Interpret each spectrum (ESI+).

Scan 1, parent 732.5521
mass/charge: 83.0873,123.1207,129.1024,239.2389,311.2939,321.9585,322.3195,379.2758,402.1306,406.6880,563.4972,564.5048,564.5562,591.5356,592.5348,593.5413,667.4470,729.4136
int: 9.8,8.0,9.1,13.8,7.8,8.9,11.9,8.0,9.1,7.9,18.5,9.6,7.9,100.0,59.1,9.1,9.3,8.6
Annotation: Fragments are those of a phosphatidylethanolamine. Mass fits PE 35:1, C40H78NO8P, as [M+H]+. tR 9.0 min.
Peak formulas, by exact mass: 311.2939 C20H39O2+; 591.5356 C38H71O4+ (C2H8NO4P lost)

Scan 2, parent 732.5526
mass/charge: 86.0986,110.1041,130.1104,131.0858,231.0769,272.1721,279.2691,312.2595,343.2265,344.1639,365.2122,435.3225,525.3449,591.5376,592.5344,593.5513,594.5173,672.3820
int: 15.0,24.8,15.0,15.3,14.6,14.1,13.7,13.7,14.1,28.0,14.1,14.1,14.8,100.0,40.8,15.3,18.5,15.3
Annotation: phosphatidylethanolamine; PE 35:1; C40H78NO8P; [M+H]+. Only the total of carbons and double bonds is known. tR 8.0 min.
Peak formulas, by exact mass: 131.0858 C10H11+; 231.0769 C10H16O4P+; 279.2691 C19H35O+; 343.2265 C22H31O3+; 435.3225 C23H48O5P+; 591.5376 C38H71O4+ (C2H8NO4P lost); 593.5513 C38H73O4+ (C2H6NO4P lost); 594.5173 C33H73NO5P+ (C7H6O3 lost)

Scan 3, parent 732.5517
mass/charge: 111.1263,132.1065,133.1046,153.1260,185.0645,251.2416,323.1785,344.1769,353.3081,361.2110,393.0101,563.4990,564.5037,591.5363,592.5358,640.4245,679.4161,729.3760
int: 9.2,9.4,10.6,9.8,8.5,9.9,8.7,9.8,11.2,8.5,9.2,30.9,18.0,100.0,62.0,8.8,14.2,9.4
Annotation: phosphatidylethanolamine; PE 35:1; C40H78NO8P; [M+H]+. tR 8.6 min.
Peak formulas, by exact mass: 153.1260 C10H17O+; 361.2110 C18H34O5P+; 563.4990 C36H67O4+ (C4H12NO4P lost); 591.5363 C38H71O4+ (C2H8NO4P lost); 592.5358 C34H75NO4P+ (C6H4O4 lost)

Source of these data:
Species: Stenotrophomonas maltophilia
Instrument: maXis
Preparation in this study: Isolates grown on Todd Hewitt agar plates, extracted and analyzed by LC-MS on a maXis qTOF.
This injection: medium: Todd Hewitt agar; material: clinical isolate from cystic fibrosis patient
Project: CF Strains Todd Hewitt Agar
Keywords: Cystic fibrosis, bacterial isolates
